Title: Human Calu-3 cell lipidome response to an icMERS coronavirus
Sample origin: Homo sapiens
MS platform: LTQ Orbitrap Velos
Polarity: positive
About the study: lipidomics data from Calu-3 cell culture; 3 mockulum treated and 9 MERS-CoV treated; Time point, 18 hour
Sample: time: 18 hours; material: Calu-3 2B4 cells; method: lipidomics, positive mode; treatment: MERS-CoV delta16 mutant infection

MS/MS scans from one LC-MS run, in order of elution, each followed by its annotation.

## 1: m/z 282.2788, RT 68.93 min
93.0697	4	C7H9+
95.0854	17	C7H11+
97.0647	8	C6H9O+
97.1011	27	C7H13+
100.0757	13	C5H10NO+
107.0856	7	C8H11+
109.1012	14	C8H13+
111.0805	10	C7H11O+
111.1169	17	C8H15+
114.0914	20	C6H12NO+
121.1013	15	C9H13+
123.1170	7	C9H15+
125.0963	11	C8H13O+
125.1326	6	C9H17+
128.1073	15	C7H14NO+
135.1171	21	C10H15+
137.1327	4	C10H17+
139.1120	9	C9H15O+
142.1229	11	C8H16NO+
149.1327	19	C11H17+
151.1485	4	C11H19+
153.1276	7	C10H17O+
156.1385	8	C9H18NO+
163.1484	13
165.1639	4	C12H21+
167.1434	5	C11H19O+
170.1543	6	C10H20NO+
177.1641	9
184.1698	5	C11H22NO+ (loss of C7H14)
191.1798	8
198.1854	5	C12H24NO+ (loss of C6H12)
212.2016	5	C13H26NO+ (loss of C5H10)
226.2169	4	C14H28NO+ (loss of C4H8)
247.2425	48	C18H31+ (loss of H2O + NH3)
265.2530	38	C18H33O+ (loss of NH3)
282.2797	100	precursor
Call: Lipid FA 18:1 amide (C18H35NO, [M+H]+), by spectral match. The chain is known only by its carbons and double bonds.

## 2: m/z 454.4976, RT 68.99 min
216.2326	6	C13H30NO+
282.3160	63	C19H40N+
284.3316	37	C19H42N+
300.3265	100	C19H42NO+
454.4982	40	precursor
Call: C30H64NO+; most likely C30H64NO as [M]+. No structure assigned.

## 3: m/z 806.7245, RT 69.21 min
95.0853	32	C7H11+
97.1009	15	C7H13+
109.1011	29	C8H13+
111.1168	10	C8H15+
121.1012	22	C9H13+
123.1169	17	C9H15+
135.1169	23	C10H15+
137.1326	10	C10H17+
149.1326	11	C11H17+
151.1482	5	C11H19+
184.0734	83
185.0770	15
186.0778	5
211.2060	11	C14H27O+
219.2111	8	C16H27+
223.2056	5	C15H27O+
237.2216	16	C16H29O+
251.2371	12	C17H31O+
265.2526	12	C18H33O+
285.2421	5	C17H33O3+
299.2585	5	C18H35O3+
311.2581	5	C19H35O3+
313.2737	6	C19H37O3+
507.4410	64	C32H59O4+
509.4565	9	C32H61O4+
521.4568	77	C33H61O4+
522.5241	5	C34H68NO2+
533.4563	28	C34H61O4+
535.4719	100	C34H63O4+
547.4721	24	C35H63O4+
549.4875	37	C35H65O4+
561.4879	65	C36H65O4+
563.5029	16	C36H67O4+
575.5027	10	C37H67O4+
589.5193	20	C38H69O4+
603.5344	6	C39H71O4+
Call: triacylglycerol; TG 47:2; C50H92O6; [M+NH4]+.

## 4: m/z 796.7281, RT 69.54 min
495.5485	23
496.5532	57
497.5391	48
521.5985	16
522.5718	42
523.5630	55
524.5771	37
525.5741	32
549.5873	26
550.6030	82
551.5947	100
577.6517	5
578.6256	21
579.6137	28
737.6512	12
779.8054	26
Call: No confident match or formula.

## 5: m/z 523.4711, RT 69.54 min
95.0853	61	C7H11+
97.1010	19	C7H13+
109.1011	45	C8H13+
111.1168	11	C8H15+
123.1169	24	C9H15+
137.1325	13	C10H17+
151.1482	4	C11H19+
193.1956	3	C14H25+
211.2060	24	C14H27O+
239.2372	14	C16H31O+
523.4717	100	precursor
Call: The ion is C33H63O4+.

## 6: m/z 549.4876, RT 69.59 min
93.0696	4	C7H9+
95.0853	35	C7H11+
97.1010	16	C7H13+
107.0854	4	C8H11+
109.1011	24	C8H13+
111.0807	2	C7H11O+
111.1168	10	C8H15+
121.1011	15	C9H13+
123.1169	14	C9H15+
125.1323	2	C9H17+
135.1170	16	C10H15+
137.1326	9	C10H17+
139.1118	2	C9H15O+
149.1326	8	C11H17+
151.1483	4	C11H19+
153.1278	1	C10H17O+
163.1482	3	C12H19+
165.1639	2	C12H21+
193.1954	2	C14H25+
211.2059	9	C14H27O+
219.2111	4	C16H27+
237.2216	8	C16H29O+
239.2369	5	C16H31O+
247.2421	4	C18H31+
265.2527	10	C18H33O+
549.4877	100	precursor
Call: The ion is C35H65O4+. Likely class: Glycerolipids.

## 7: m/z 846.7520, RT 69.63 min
95.0854	13	C7H11+
97.1010	7	C7H13+
109.1012	10	C8H13+
111.1169	5	C8H15+
121.1012	12	C9H13+
123.1170	7	C9H15+
135.1170	13	C10H15+
137.1326	5	C10H17+
149.1326	6	C11H17+
184.0736	23
219.2110	6	C16H27+
237.2218	18	C16H29O+
265.2528	12	C18H33O+
311.2585	4	C19H35O3+
547.4725	68	C35H63O4+
548.4758	14
549.4873	5	C35H65O4+
575.5040	100	C37H67O4+
576.5074	23
603.5348	6	C39H71O4+
Call: Lipid: TG 50:3 (C53H96O6, [M+NH4]+).

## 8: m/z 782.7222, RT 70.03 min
95.0853	25	C7H11+
97.1010	7	C7H13+
109.1011	20	C8H13+
111.1168	5	C8H15+
123.1169	13	C9H15+
137.1327	8	C10H17+
146.9819	12
184.0734	13
211.2060	15	C14H27O+
225.2215	9	C15H29O+
239.2370	14	C16H31O+
495.4416	19	C31H59O4+
509.4565	100	C32H61O4+
523.4722	77	C33H63O4+
537.4882	90	C34H65O4+
551.5032	12	C35H67O4+
565.5192	8	C36H69O4+
577.5182	6
599.5009	9
Call: Lipid: TG 45:0 (C48H92O6, [M+NH4]+). Only the total of carbons and double bonds is known.

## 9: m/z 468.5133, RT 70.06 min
338.3785	71	C23H48N+
340.3942	36	C23H50N+
356.3893	100	C23H50NO+
468.5139	10	precursor
Call: The ion is C31H66NO+.

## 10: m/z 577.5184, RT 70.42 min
93.0696	7	C7H9+
95.0853	61	C7H11+
97.1010	28	C7H13+
107.0855	7	C8H11+
109.1011	41	C8H13+
111.1168	12	C8H15+
121.1012	23	C9H13+
123.1169	21	C9H15+
125.1325	3	C9H17+
135.1169	25	C10H15+
137.1324	10	C10H17+
139.1116	2	C9H15O+
149.1325	12	C11H17+
151.1481	6	C11H19+
153.1274	3	C10H17O+
163.1483	5	C12H19+
165.1640	6	C12H21+
177.1639	3	C13H21+
221.2265	3	C16H29+
239.2370	14	C16H31O+
247.2422	10	C18H31+
265.2526	22	C18H33O+
577.5189	100	precursor
Call: The ion is C37H69O4+.

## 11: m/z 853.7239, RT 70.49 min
95.0853	1	C7H11+
97.1011	1	C7H13+
109.1011	1	C8H13+
121.1010	1	C9H13+
123.1169	1	C9H15+
135.1171	1	C10H15+
184.0736	1
265.2527	2	C18H33O+
549.4880	13
571.4704	13
575.5038	6
577.5191	6
597.4856	7	C37H66NaO4+
599.5012	6
603.5349	4
625.5173	4	C39H70NaO4+
853.7261	100	precursor
Call: C53H98NaO6+; most likely C53H98O6 as [M+Na]+. No structure assigned.

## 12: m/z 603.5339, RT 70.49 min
93.0697	12	C7H9+
95.0854	57	C7H11+
97.0647	2	C6H9O+
97.1010	33	C7H13+
99.0802	3	C6H11O+
107.0856	14	C8H11+
109.1012	42	C8H13+
111.0805	5	C7H11O+
111.1168	18	C8H15+
113.0960	2	C7H13O+
121.1013	43	C9H13+
123.1170	16	C9H15+
125.0962	3	C8H13O+
125.1326	3	C9H17+
135.1171	44	C10H15+
137.1327	7	C10H17+
139.1120	4	C9H15O+
149.1327	22	C11H17+
151.1484	7	C11H19+
153.1276	5	C10H17O+
163.1484	10	C12H19+
165.1639	8	C12H21+
177.1639	4	C13H21+
191.1798	3	C14H23+
205.1955	2	C15H25+
247.2424	22	C18H31+
265.2529	43	C18H33O+
339.2898	3	C21H39O3+
603.5353	100	precursor
Call: The ion is C39H71O4+. Likely class: Glycerolipids.

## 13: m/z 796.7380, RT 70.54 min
95.0853	10	C7H11+
109.1011	8	C8H13+
123.1169	5	C9H15+
211.2059	7	C14H27O+
239.2370	10	C16H31O+
495.4413	9	C31H59O4+
523.4723	100	C33H63O4+
551.5038	58	C35H67O4+
579.5352	4	C37H71O4+
Call: triacylglycerol; TG 46:0; C49H94O6; [M+NH4]+.

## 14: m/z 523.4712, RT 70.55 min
95.0853	62	C7H11+
97.1010	17	C7H13+
109.1011	43	C8H13+
111.1168	12	C8H15+
123.1169	24	C9H15+
125.1327	3	C9H17+
137.1327	12	C10H17+
151.1480	4	C11H19+
193.1945	3	C14H25+
211.2060	21	C14H27O+
221.2266	3	C16H29+
239.2372	14	C16H31O+
523.4724	100	precursor
Call: The ion is C33H63O4+.

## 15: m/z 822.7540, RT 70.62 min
95.0853	14	C7H11+
97.1010	6	C7H13+
109.1011	10	C8H13+
121.1012	5	C9H13+
123.1169	7	C9H15+
135.1170	5	C10H15+
137.1325	5	C10H17+
211.2059	5	C14H27O+
237.2219	5	C16H29O+
239.2370	12	C16H31O+
265.2528	5	C18H33O+
313.2739	6	C19H37O3+
521.4573	6	C33H61O4+
523.4724	42	C33H63O4+
549.4879	100	C35H65O4+
551.5035	40	C35H67O4+
577.5192	41	C37H69O4+
Call: triacylglycerol; TG 48:1; C51H96O6; [M+NH4]+.

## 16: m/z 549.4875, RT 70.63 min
93.0696	8	C7H9+
95.0853	59	C7H11+
97.1010	25	C7H13+
99.0802	3	C6H11O+
107.0855	7	C8H11+
109.1011	40	C8H13+
111.0804	4	C7H11O+
111.1168	13	C8H15+
121.1012	29	C9H13+
123.1169	25	C9H15+
125.0961	4	C8H13O+
135.1170	28	C10H15+
137.1326	14	C10H17+
139.1118	6	C9H15O+
149.1325	13	C11H17+
151.1481	5	C11H19+
163.1481	4	C12H19+
165.1637	3	C12H21+
211.2061	10	C14H27O+
219.2110	10	C16H27+
237.2216	13	C16H29O+
239.2373	10	C16H31O+
247.2430	4	C18H31+
265.2526	7	C18H33O+
313.2733	3	C19H37O3+
549.4879	100	precursor
Call: The ion is C35H65O4+. Likely class: Glycerolipids.

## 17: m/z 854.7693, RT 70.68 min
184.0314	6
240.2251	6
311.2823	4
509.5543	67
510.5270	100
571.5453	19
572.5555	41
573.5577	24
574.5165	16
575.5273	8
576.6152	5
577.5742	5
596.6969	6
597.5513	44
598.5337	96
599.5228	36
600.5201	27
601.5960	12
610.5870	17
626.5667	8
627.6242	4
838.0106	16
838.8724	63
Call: No annotation.

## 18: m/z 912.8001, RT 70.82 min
91.0539	24	C7H7+
93.0696	13	C7H9+
95.0853	39	C7H11+
97.1010	14	C7H13+
105.0698	23	C8H9+
107.0855	13	C8H11+
109.1011	27	C8H13+
117.0698	20	C9H9+
119.0855	29	C9H11+
121.1011	21	C9H13+
123.1169	16	C9H15+
131.0855	22	C10H11+
133.1013	30	C10H13+
135.1169	16	C10H15+
145.1013	18	C11H13+
147.1169	15	C11H15+
161.1327	11	C12H17+
171.1170	14	C13H15+
175.1482	11	C13H19+
185.1327	12	C14H17+
201.1640	15	C15H21+
203.1797	45	C15H23+
269.2265	21	C20H29+
287.2368	12	C20H31O+
313.2541	10	C22H33O+
313.2749	12	C19H37O3+
325.2738	10	C20H37O3+
327.2897	23	C20H39O3+
339.2893	19	C21H39O3+
341.3052	11	C21H41O3+
565.5191	45	C36H69O4+
591.5353	100	C38H71O4+
611.5034	14	C40H67O4+
613.5191	13	C40H69O4+
625.5190	36	C41H69O4+
639.5346	29	C42H71O4+
Call: Level 3: TG 55:5 | C58H102O6 | [M+NH4]+.
